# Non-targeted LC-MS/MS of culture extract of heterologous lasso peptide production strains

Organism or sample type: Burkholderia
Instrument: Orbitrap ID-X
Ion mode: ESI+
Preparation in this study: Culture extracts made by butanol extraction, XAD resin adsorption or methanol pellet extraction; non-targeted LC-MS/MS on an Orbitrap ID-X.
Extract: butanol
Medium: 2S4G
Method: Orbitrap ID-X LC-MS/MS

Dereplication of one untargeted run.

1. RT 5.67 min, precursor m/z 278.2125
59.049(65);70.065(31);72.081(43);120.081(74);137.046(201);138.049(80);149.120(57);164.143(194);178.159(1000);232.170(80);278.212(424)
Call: The ion is C17H28NO2+.
Fragment ions: 59.049 C3H7O+ | 72.081 C4H10N+ | 120.081 C8H10N+ | 164.143 C11H18N+ | 178.159 C12H20N+ | 232.170 C15H22NO+ loss of C2H6O | 278.212 precursor

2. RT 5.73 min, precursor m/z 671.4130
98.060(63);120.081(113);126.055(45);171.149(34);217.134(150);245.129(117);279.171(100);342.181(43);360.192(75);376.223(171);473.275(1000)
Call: Likely formula C35H54N6O7 ([M+H]+, ion C35H55N6O7+). Likely class: Polypeptides.
Candidates for C35H54N6O7 [M+H]+, with the chance of each: CC(C)CC(NC(=O)C(Cc1ccccc1)NC(=O)C1CCCN1C(=O)C1CCCN1C(=O)C(NC(=O)C(N)C(C)C)C(C)C)C(=O)O 0.47 | CCC(C)C(NC(=O)C(Cc1ccccc1)NC(=O)C1CCCN1C(=O)C1CCCN1C(=O)C(NC(=O)C(N)C(C)C)C(C)C)C(=O)O (in silico) 0.03 | none of these 0.50
Fragment ions: 98.060 C5H8NO+ | 120.081 C8H10N+ | 126.055 C6H8NO2+ | 217.134 C13H17N2O+ | 245.129 C14H17N2O2+ | 279.171 C15H23N2O3+ | 342.181 C19H24N3O3+ | 360.192 C19H26N3O4+ | 376.223 C20H30N3O4+ | 473.275 C25H37N4O5+

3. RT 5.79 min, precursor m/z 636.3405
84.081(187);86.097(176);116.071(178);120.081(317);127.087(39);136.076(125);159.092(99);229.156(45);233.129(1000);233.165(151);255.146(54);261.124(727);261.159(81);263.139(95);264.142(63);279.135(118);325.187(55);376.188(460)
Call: Likely formula C34H45N5O7 ([M+H]+, ion C34H46N5O7+).
Candidates for C34H45N5O7 [M+H]+, with the chance of each: CCC(C)C(NC(=O)C(N)Cc1ccccc1)C(=O)N1CCCC1C(=O)NC(Cc1ccc(O)cc1)C(=O)N1CCCC1C(=O)O (in silico) 0.07 | CC(C)CC(NC(=O)C(N)Cc1ccccc1)C(=O)N1CCCC1C(=O)NC(Cc1ccc(O)cc1)C(=O)N1CCCC1C(=O)O (in silico) 0.05 | none of these 0.88
Fragment ions: 84.081 C5H10N+ | 86.097 C5H12N+ | 116.071 C5H10NO2+ | 120.081 C8H10N+ | 136.076 C8H10NO+ | 159.092 C10H11N2+ | 233.129 C13H17N2O2+ | 233.165 C14H21N2O+ | 255.146 C11H19N4O3+ | 261.124 C14H17N2O3+ | 261.159 C15H21N2O2+ | 263.139 C14H19N2O3+ | 279.135 C14H19N2O4+ | 325.187 C15H25N4O4+ | 376.188 C19H26N3O5+

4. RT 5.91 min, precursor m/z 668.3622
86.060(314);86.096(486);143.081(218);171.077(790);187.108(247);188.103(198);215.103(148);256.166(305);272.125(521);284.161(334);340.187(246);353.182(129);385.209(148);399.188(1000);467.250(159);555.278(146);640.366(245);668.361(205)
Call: Likely formula C30H49N7O10 ([M+H]+, ion C30H50N7O10+). Likely class: Carboxylic acids and derivatives.
Fragment ions: 86.060 C4H8NO+ | 86.096 C5H12N+ | 143.081 C6H11N2O2+ | 171.077 C7H11N2O3+ | 187.108 C8H15N2O3+ | 188.103 C7H14N3O3+ | 215.103 C9H15N2O4+ | 256.166 C12H22N3O3+ | 385.209 C17H29N4O6+ | 399.188 C17H27N4O7+ | 467.250 C22H35N4O7+ | 555.278 C24H39N6O9+ | 640.366 C29H50N7O9+ loss of CO | 668.361 precursor

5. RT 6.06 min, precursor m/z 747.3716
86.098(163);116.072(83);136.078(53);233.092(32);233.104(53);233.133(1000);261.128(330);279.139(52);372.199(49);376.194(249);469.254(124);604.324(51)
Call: Likely formula C39H50N6O9 ([M+H]+, ion C39H51N6O9+). Likely class: Polypeptides.
Candidates for C39H50N6O9 [M+H]+, with the chance of each: CC(C)CC(NC(=O)C(Cc1ccccc1)NC(=O)C1CCC(=O)N1)C(=O)N1CCCC1C(=O)NC(Cc1ccc(O)cc1)C(=O)N1CCCC1C(=O)O (in silico) 0.18 | none of these 0.82
Fragment ions: 233.104 C11H13N4O2+ | 233.133 C18H17+ | 261.128 C19H17O+ | 279.139 C19H19O2+ | 372.199 C13H30N3O9+ | 469.254 C23H37N2O8+ | 604.324 C31H46N3O9+

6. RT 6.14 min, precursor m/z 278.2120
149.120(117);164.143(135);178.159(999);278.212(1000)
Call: The ion is C17H28NO2+.
Fragment ions: 149.120 C10H15N+• | 164.143 C11H18N+ | 178.159 C12H20N+ | 278.212 precursor

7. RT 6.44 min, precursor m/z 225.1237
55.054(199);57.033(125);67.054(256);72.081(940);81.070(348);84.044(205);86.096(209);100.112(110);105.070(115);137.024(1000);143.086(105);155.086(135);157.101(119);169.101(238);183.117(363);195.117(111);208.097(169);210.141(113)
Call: Likely formula C11H16N2O3 ([M+H]+, ion C11H17N2O3+). Likely class: Benzene and substituted derivatives.
Candidates for C11H16N2O3 [M+H]+, with the chance of each: N-(4-aminobutyl)-2,5-dihydroxybenzamide, NCCCCNC(=O)c1cc(O)ccc1O 0.13 | N-(4-aminobutyl)-2,4-dihydroxybenzamide, NCCCCNC(=O)c1ccc(O)cc1O (in silico) 0.03 | none of these 0.84
Fragment ions: 55.054 C4H7+ | 57.033 C3H5O+ | 67.054 C5H7+ | 72.081 C4H10N+ | 81.070 C6H9+ | 84.044 C4H6NO+ | 86.096 C5H12N+ | 100.112 C6H14N+ | 105.070 C8H9+ | 137.024 C7H5O3+ loss of C4H12N2 | 208.097 C11H14NO3+ loss of NH3

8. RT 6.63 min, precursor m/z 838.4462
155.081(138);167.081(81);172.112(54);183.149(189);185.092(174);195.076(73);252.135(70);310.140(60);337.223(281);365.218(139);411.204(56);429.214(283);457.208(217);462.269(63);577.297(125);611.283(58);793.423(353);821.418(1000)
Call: Likely formula C41H56N8O10 ([M+NH4]+, ion C41H60N9O10+).
Fragment ions: 155.081 C7H11N2O2+ | 167.081 C8H11N2O2+ | 172.112 C12H14N+ | 183.149 C10H19N2O+ | 185.092 C8H13N2O3+ | 195.076 C9H11N2O3+ | 252.135 C12H18N3O3+ | 793.423 C40H57N8O9+ loss of CH3NO | 821.418 C41H57N8O10+ loss of NH3

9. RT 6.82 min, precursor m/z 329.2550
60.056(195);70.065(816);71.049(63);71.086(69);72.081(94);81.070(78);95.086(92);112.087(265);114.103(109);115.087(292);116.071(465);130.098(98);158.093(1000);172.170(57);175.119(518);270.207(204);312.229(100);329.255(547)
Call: Putatively C10:0 N-Acyl Arginine (C16H32N4O3, [M+H]+): C(CCCCCC)CCC(=O)NC(CCCN=C(N)N)C(=O)O.
Fragment ions: 70.065 C4H8N+ | 71.049 C4H7O+ | 71.086 C5H11+ (piece *CCCCC) | 72.081 C4H10N+ | 81.070 C6H9+ | 95.086 C7H11+ | 112.087 C5H10N3+ | 114.103 C5H12N3+ | 115.087 C5H11N2O+ | 116.071 C5H10NO2+ | 130.098 C5H12N3O+ | 158.093 C6H12N3O2+ (piece *C(CCCN=C(N)N)C(=O)O) | 172.170 C10H22NO+ (piece *NC(=O)CCCCCCCCC) | 175.119 C6H15N4O2+ (piece *NC(CCCN=C(N)N)C(=O)O) | 270.207 C15H28NO3+ (piece *CCCC(NC(=O)CCCCCCCCC)C(=O)O) | 312.229 C16H30N3O3+ loss of NH3 | 329.255 precursor

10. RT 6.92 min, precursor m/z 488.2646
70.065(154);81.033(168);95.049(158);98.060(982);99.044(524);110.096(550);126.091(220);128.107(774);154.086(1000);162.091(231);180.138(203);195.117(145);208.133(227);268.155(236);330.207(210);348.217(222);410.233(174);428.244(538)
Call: Level 3: related to the [M+H-2H2O]+ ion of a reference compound, CC(=O)OC(C)C=CC(=O)NC1CC(C)C(CC=C(C)C=CC2OC(C)(O)CC3(CO3)C2O)OC1C, with +O (+15.9949 Da). That gives C27H38NO7+. Treat the relationship as a lead only.
Fragment ions: 70.065 C4H8N+ | 81.033 C5H5O+ | 95.049 C6H7O+ | 98.060 C5H8NO+ | 99.044 C5H7O2+ | 110.096 C7H12N+ | 126.091 C7H12NO+ | 128.107 C7H14NO+ | 154.086 C8H12NO2+ | 162.091 C10H12NO+ | 180.138 C11H18NO+ | 195.117 C15H15+ | 208.133 C12H18NO2+ | 268.155 C14H22NO4+ | 330.207 C20H28NO3+ | 348.217 C20H30NO4+ | 410.233 C25H32NO4+ loss of C2H6O3 | 428.244 C25H34NO5+ loss of C2H4O2

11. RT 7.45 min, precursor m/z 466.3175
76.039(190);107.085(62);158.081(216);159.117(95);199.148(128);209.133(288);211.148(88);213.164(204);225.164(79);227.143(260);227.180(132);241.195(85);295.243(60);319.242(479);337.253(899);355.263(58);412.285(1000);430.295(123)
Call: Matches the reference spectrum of glycocholic acid. Formula C26H43NO6, ion [M+H]+, structure CC(CCC(=O)NCC(=O)O)C1CCC2C3C(O)CC4CC(O)CCC4(C)C3CC(O)C12C. Compound class: Lipids and lipid-like molecules > Steroids and steroid derivatives.
Fragment ions: 76.039 C2H6NO2+ | 107.085 C8H11+ | 158.081 C7H12NO3+ (piece *C(C)CCC(=O)NCC(=O)O) | 159.117 C12H15+ | 199.148 C15H19+ | 209.133 C16H17+ | 211.148 C16H19+ | 213.164 C16H21+ | 225.164 C17H21+ | 227.143 C16H19O+ | 227.180 C17H23+ | 241.195 C18H25+ | 319.242 C24H31+ | 337.253 C24H33O+ | 355.263 C24H35O2+ | 412.285 C26H38NO3+ loss of 3 H2O | 430.295 C26H40NO4+ loss of 2 H2O

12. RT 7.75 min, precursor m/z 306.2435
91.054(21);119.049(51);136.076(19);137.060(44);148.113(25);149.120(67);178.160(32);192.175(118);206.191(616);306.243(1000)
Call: The ion is C19H32NO2+.
Fragment ions: 119.049 C8H7O+ | 137.060 C8H9O2+ | 148.113 C10H14N+ | 149.120 C10H15N+• | 178.160 C12H20N+ | 192.175 C13H22N+ | 206.191 C14H24N+ | 306.243 precursor

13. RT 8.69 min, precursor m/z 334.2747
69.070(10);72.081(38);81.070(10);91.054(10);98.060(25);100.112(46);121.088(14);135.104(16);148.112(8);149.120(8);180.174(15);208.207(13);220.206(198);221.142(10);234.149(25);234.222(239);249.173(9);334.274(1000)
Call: The ion is C21H36NO2+.
Fragment ions: 69.070 C5H9+ | 72.081 C4H10N+ | 81.070 C6H9+ | 91.054 C7H7+ | 98.060 C5H8NO+ | 100.112 C6H14N+ | 180.174 C12H22N+ | 208.207 C14H26N+ | 220.206 C15H26N+ | 234.149 C14H20NO2+ | 234.222 C16H28N+ | 334.274 precursor

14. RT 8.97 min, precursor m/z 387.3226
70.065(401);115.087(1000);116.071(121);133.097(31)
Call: [M+H]+ of C21H42N2O4. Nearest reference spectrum 3-hydroxyhexadecanoyl ornithine, CCCCCCCCCCCCCC(O)CC(=O)NC(CCCN)C(=O)O; the fit is partial, so an isomer is as likely. The spectrum does not place double bonds or branches.
Fragment ions: 70.065 C4H8N+ | 115.087 C5H11N2O+ | 116.071 C5H10NO2+ | 133.097 C5H13N2O2+

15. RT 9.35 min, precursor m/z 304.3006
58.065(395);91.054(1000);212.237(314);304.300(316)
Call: [M]+ of C21H38N: Benzododecinium, CCCCCCCCCCCC[N+](C)(C)Cc1ccccc1, or an isomer much like it. Likely class: Benzene and substituted derivatives.
Candidates for C21H38N [M]+, with the chance of each: Benzododecinium, CCCCCCCCCCCC[N+](C)(C)Cc1ccccc1 0.97 | none of these 0.03
Fragment ions: 58.065 C3H8N+ | 91.054 C7H7+ | 212.237 C14H30N+ loss of C7H8 | 304.300 precursor

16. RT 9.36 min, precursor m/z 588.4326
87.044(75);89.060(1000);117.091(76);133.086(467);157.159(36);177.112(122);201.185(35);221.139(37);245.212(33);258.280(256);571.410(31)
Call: The ion is C28H62NO11+. Likely class: Organooxygen compounds.
Fragment ions: 87.044 C4H7O2+ | 89.060 C4H9O2+ | 117.091 C6H13O2+ | 133.086 C6H13O3+ | 177.112 C8H17O4+ | 258.280 C16H36NO+

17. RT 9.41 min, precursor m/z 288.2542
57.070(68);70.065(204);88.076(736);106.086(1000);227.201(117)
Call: [M+H]+, C16H33NO3, CCCCCCCCCCCC(=O)N(CCO)CCO, Lauryl diethanolamide [level 2] Branching and double-bond position are not determined by this spectrum. Class: Lipids and lipid-like molecules / Fatty Acyls.
Fragment ions: 57.070 C4H9+ | 70.065 C4H8N+ | 88.076 C4H10NO+ | 106.086 C4H12NO2+ | 227.201 C14H27O2+ loss of C2H7NO

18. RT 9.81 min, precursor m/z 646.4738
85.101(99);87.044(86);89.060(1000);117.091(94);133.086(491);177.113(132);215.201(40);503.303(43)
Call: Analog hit: Polidocanol | CCCCCCCCCCCCOCCOCCOCCOCCOCCOCCOCCOCCOCCO | [M+NH4]+ | delta +46.0055 | +CH2O2. That gives C31H64O12 ([M+NH4]+). The link is tentative.
Fragment ions: 85.101 C6H13+ | 87.044 C4H7O2+ | 89.060 C4H9O2+ | 117.091 C6H13O2+ | 133.086 C6H13O3+ | 177.113 C8H17O4+ | 215.201 C13H27O2+

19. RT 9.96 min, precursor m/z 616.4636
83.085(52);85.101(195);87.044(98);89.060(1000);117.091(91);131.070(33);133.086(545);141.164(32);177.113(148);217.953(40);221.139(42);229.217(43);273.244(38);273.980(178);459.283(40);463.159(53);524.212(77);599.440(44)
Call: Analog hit: Polidocanol | CCCCCCCCCCCCOCCOCCOCCOCCOCCOCCOCCOCCOCCO | [M+NH4]+ | delta +15.9949 | +O. Formula C30H62O11, [M+NH4]+. Treat the relationship as a lead only.
Fragment ions: 83.085 C6H11+ | 85.101 C6H13+ | 87.044 C4H7O2+ | 89.060 C4H9O2+ | 117.091 C6H13O2+ | 131.070 C6H11O3+ | 133.086 C6H13O3+ | 177.113 C8H17O4+ | 221.139 C10H21O5+ | 229.217 C14H29O2+ | 273.244 C16H33O3+

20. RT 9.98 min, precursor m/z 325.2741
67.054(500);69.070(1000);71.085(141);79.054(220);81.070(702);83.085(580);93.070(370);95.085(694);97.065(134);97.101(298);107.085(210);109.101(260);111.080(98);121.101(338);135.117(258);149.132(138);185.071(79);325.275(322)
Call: The ion is C20H37O3+. Likely class: Glycerolipids.
Fragment ions: 67.054 C5H7+ | 69.070 C5H9+ | 71.085 C5H11+ | 79.054 C6H7+ | 81.070 C6H9+ | 83.085 C6H11+ | 93.070 C7H9+ | 95.085 C7H11+ | 97.065 C6H9O+ | 97.101 C7H13+ | 107.085 C8H11+ | 109.101 C8H13+ | 111.080 C7H11O+ | 121.101 C9H13+ | 135.117 C10H15+ | 149.132 C11H17+ | 325.275 precursor

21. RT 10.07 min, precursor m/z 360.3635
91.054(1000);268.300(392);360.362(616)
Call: [M]+ of C25H46N: Cetalkonium, CCCCCCCCCCCCCCCC[N+](C)(C)Cc1ccccc1, or an isomer much like it. Likely class: Benzene and substituted derivatives.
Candidates for C25H46N [M]+, with the chance of each: Cetalkonium, CCCCCCCCCCCCCCCC[N+](C)(C)Cc1ccccc1 0.97 | none of these 0.03
Fragment ions: 91.054 C7H7+ | 268.300 C18H38N+ loss of C7H8 | 360.362 precursor

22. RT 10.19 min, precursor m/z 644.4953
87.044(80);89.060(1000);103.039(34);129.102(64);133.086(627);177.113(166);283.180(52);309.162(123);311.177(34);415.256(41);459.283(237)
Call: Likely formula C32H66O11 ([M+NH4]+, ion C32H70NO11+). Likely class: Organooxygen compounds.
Candidates for C32H66O11 [M+NH4]+, with the chance of each: CCCCCCCCCCCCOCCOCCOCCOCCOCCOCCOCCOCCOCCOCCO 0.37 | CC(C)CC(C)CC(CC(C)C)OCCOCCOCCOCCOCCOCCOCCOCCOCCOCCO 0.06 | CCCCCCCCCCC(C)OCCOCCOCCOCCOCCOCCOCCOCCOCCOCCO (in silico) 0.04 | none of these 0.53
Fragment ions: 87.044 C4H7O2+ | 89.060 C4H9O2+ | 133.086 C6H13O3+ | 177.113 C8H17O4+ | 415.256 C18H39O10+

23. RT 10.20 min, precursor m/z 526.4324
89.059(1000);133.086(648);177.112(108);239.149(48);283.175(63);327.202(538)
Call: Likely formula C27H56O8 ([M+NH4]+, ion C27H60NO8+). Likely class: Organooxygen compounds.
Candidates for C27H56O8 [M+NH4]+, with the chance of each: CCCCCCCCCCCCCOCCOCCOCCOCCOCCOCCOCCO 0.19 | CCCCCCCCCCCC(C)OCCOCCOCCOCCOCCOCCOCCO (in silico) 0.10 | none of these 0.71
Fragment ions: 239.149 C10H23O6+ | 283.175 C12H27O7+ | 327.202 C14H31O8+

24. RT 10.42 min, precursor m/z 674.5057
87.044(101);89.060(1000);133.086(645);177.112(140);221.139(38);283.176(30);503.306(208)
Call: Likely formula C33H68O12 ([M+NH4]+, ion C33H72NO12+). Likely class: Organooxygen compounds.
Candidates for C33H68O12 [M+NH4]+, with the chance of each: CCCCCCCCCCCOCCOCCOCCOCCOCCOCCOCCOCCOCCOCCOCCO 0.26 | CCCCCCCCCC(C)OCCOCCOCCOCCOCCOCCOCCOCCOCCOCCOCCO (in silico) 0.04 | none of these 0.70
Fragment ions: 87.044 C4H7O2+ | 89.060 C4H9O2+ | 133.086 C6H13O3+ | 177.112 C8H17O4+ | 503.306 C22H47O12+

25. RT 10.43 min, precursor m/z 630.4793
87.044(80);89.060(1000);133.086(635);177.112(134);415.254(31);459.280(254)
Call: Likely formula C31H64O11 ([M+NH4]+, ion C31H68NO11+). Likely class: Organooxygen compounds.
Candidates for C31H64O11 [M+NH4]+, with the chance of each: CCCCCCCCCCCOCCOCCOCCOCCOCCOCCOCCOCCOCCOCCO 0.13 | CCCCCCCCCC(C)OCCOCCOCCOCCOCCOCCOCCOCCOCCOCCO (in silico) 0.03 | none of these 0.84
Fragment ions: 87.044 C4H7O2+ | 89.060 C4H9O2+ | 133.086 C6H13O3+ | 177.112 C8H17O4+ | 459.280 C20H43O11+

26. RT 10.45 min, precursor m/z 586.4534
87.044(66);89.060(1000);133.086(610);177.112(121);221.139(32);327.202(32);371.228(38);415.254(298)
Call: Likely formula C29H60O10 ([M+NH4]+, ion C29H64NO10+). Likely class: Organooxygen compounds.
Candidates for C29H60O10 [M+NH4]+, with the chance of each: CCCCCCCCCCCOCCOCCOCCOCCOCCOCCOCCOCCOCCO 0.17 | CCCCCCCCCC(C)OCCOCCOCCOCCOCCOCCOCCOCCOCCO (in silico) 0.05 | none of these 0.78
Fragment ions: 87.044 C4H7O2+ | 89.060 C4H9O2+ | 133.086 C6H13O3+ | 177.112 C8H17O4+ | 415.254 C18H39O10+

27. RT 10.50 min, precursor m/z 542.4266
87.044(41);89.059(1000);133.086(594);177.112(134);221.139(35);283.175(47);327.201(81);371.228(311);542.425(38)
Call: Likely formula C27H56O9 ([M+NH4]+, ion C27H60NO9+). Likely class: Organooxygen compounds.
Candidates for C27H56O9 [M+NH4]+, with the chance of each: CCCCCCCCCCCOCCOCCOCCOCCOCCOCCOCCOCCO 0.18 | CCCCCCCCCC(C)OCCOCCOCCOCCOCCOCCOCCOCCO (in silico) 0.10 | CCCCCCCCC(CC)OCCOCCOCCOCCOCCOCCOCCOCCO (in silico) 0.04 | none of these 0.68
Fragment ions: 87.044 C4H7O2+ | 89.059 C4H9O2+ | 133.086 C6H13O3+ | 177.112 C8H17O4+ | 283.175 C12H27O7+ | 327.201 C14H31O8+ | 371.228 C16H35O9+ | 542.425 precursor

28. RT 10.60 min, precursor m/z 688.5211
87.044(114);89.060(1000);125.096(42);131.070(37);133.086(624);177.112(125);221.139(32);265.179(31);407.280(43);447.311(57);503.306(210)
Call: Likely formula C34H70O12 ([M+NH4]+, ion C34H74NO12+). Likely class: Organooxygen compounds.
Candidates for C34H70O12 [M+NH4]+, with the chance of each: CCCCCCCCCCCCOCCOCCOCCOCCOCCOCCOCCOCCOCCOCCOCCO 0.36 | CCCCCCCCCCC(C)OCCOCCOCCOCCOCCOCCOCCOCCOCCOCCOCCO (in silico) 0.04 | none of these 0.60
Fragment ions: 87.044 C4H7O2+ | 89.060 C4H9O2+ | 125.096 C8H13O+ | 133.086 C6H13O3+ | 177.112 C8H17O4+ | 503.306 C22H47O12+

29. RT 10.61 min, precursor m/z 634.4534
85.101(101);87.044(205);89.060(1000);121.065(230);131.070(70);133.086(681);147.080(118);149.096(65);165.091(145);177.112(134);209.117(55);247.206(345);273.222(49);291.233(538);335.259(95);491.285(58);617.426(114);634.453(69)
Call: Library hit: Nonoxynol-9; C33H60O10; [M+NH4]+; CCCCCCCCCc1ccc(OCCOCCOCCOCCOCCOCCOCCOCCOCCO)cc1. Class: Benzenoids / Phenol ethers.
Fragment ions: 85.101 C6H13+ (piece *CCCCCC) | 87.044 C4H7O2+ | 89.060 C4H9O2+ (piece *CCOCCO) | 121.065 C8H9O+ | 131.070 C6H11O3+ | 133.086 C6H13O3+ (piece *CCOCCOCCO) | 147.080 C10H11O+ | 149.096 C10H13O+ | 165.091 C10H13O2+ | 177.112 C8H17O4+ (piece *CCOCCOCCOCCO) | 209.117 C12H17O3+ | 247.206 C17H27O+ (piece *CCOc1ccc(CCCCCCCCC)cc1) | 273.222 C19H29O+ | 291.233 C19H31O2+ (piece *CCOCCOc1ccc(CCCCCCCCC)cc1) | 335.259 C21H35O3+ (piece *CCOCCOCCOc1ccc(CCCCCCCCC)cc1) | 491.285 C24H43O10+ (piece *c1ccc(OCCOCCOCCOCCOCCOCCOCCOCCOCCO)cc1) | 617.426 C33H61O10+ loss of NH3 | 634.453 precursor
